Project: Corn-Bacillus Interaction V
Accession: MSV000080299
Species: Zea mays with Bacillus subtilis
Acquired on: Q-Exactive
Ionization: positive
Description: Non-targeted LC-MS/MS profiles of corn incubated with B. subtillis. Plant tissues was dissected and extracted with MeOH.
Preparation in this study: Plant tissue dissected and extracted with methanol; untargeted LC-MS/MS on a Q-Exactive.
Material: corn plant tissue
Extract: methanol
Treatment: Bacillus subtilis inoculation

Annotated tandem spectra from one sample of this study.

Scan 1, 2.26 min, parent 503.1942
85.0293;21 C4H5O2+
89.0606;18 C4H9O2+
97.0289;9 C5H5O2+
102.0914;29
103.0390;39 C4H7O3+
131.0491;49 C9H7O+
133.0663;14
137.0598;73 C8H9O2+
161.0620;35
163.0755;100 C10H11O2+
175.0757;30 C11H11O2+
187.0782;25
251.1096;7
265.0857;28 C17H13O3+
279.1057;15
287.0594;17
311.1270;25 C19H19O4+
462.2455;17
Annotation?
The ion is C26H31O10+. (p = 0.99)

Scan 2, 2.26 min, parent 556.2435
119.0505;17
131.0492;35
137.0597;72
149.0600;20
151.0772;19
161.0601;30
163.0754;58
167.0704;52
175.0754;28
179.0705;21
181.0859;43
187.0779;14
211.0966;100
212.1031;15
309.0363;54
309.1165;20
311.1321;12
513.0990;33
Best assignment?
Unassigned.

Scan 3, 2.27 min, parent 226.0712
83.0500;4 C5H7O+
84.9598;9
110.0602;8 C6H8NO+
138.0550;100 C7H8NO2+
139.0407;4
139.0583;10
143.9989;4
155.0595;4
155.0724;8
162.0073;11
163.9425;4
165.0421;5
167.0706;7 C9H11O3+
170.0813;7 C8H12NO3+
181.9508;5
208.0641;4
210.0255;4
226.0747;10
Identity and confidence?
Likely formula C10H11NO5 ([M+H]+, ion C10H12NO5+). (p = 0.94)

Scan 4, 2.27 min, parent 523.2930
84.0817;7 C5H10N+
89.0606;6
98.0963;12 C6H12N+
100.0766;9 C5H10NO+
112.1128;5 C7H14N+
133.0299;8
134.0726;19 C9H10O+•
135.0817;9
155.1179;24 C8H15N2O+
161.0234;16 C9H5O3+
177.0565;6 C13H7N+•
214.1952;9
229.2022;13 C11H25N4O+
277.0855;15 C18H13O3+
281.0801;24 C17H13O4+
282.0877;4 C15H12N3O3+
295.0964;20 C18H15O4+
523.2916;100 C29H39N4O5+ precursor
Annotation?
Likely formula C29H38N4O5 ([M+H]+, ion C29H39N4O5+). (p = 0.95).
Ranked candidates for C29H38N4O5 [M+H]+: 0.11 Ephedradine B, COc1cc(C2Oc3ccc4cc3C2C(=O)N2CCCCNCCCNC4CC(O)=NCCC2)ccc1O; 0.06 COc1cc2cc3c1OC(c1ccc(O)cc1)C3C(=O)N1CCCCNCCCNC2CC(=O)NCCC1; 0.05 COc1ccc(C2Oc3c(O)cc4cc3C2C(=O)N2CCCCNCCCNC4CC(=O)NCCC2)cc1 (in silico); 0.78 not listed

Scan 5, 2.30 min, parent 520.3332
87.0442;9 C4H7O2+
89.0598;100 C4H9O2+
90.0640;4
131.0720;3
133.0860;68 C6H13O3+
134.0909;4
140.0697;4
177.1122;20 C8H17O4+
205.0504;4
250.0817;5
251.0887;5
271.0599;19
272.0632;25
273.0700;5
293.0630;7
313.0811;7
341.0763;5
503.3067;9 C22H47O12+
Best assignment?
[M+NH4]+ of C22H46O12. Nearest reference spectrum undecaethylene glycol, OCCOCCOCCOCCOCCOCCOCCOCCOCCOCCOCCO; the fit is partial, so an isomer is as likely. Class: Organic oxygen compounds > Organooxygen compounds.

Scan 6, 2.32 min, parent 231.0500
81.0337;86 C5H5O+
85.0286;83 C4H5O2+
87.0078;47 C3H3O3+
97.0285;100 C5H5O2+
98.9764;20
99.0441;45 C5H7O2+
105.0184;15 C3H5O4+
109.0285;63 C6H5O2+
116.9872;11
119.0493;13 C8H7O+
127.0391;60 C6H7O3+
134.9981;9
145.0513;8
158.9966;28
161.0962;53
177.0071;24
199.0651;11
231.0536;10
What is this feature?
The ion is C9H11O7+. (p = 0.99)

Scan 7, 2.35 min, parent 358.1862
85.0284;1
119.0856;2
121.0649;2
133.0648;4 C9H9O+
161.0962;100 C11H13O+
162.0995;14
166.0499;7 C8H8NO3+
167.0533;3
179.1067;19 C11H15O2+
180.1101;3
195.0525;1
Which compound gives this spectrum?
Likely formula C17H24O7 ([M+NH4]+, ion C17H28NO7+). (p = 0.94)

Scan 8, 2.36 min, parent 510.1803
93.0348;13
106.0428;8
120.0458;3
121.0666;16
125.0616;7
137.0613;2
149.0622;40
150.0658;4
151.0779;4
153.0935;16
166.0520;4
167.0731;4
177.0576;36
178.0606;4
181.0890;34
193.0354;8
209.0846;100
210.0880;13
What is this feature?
Not annotated.
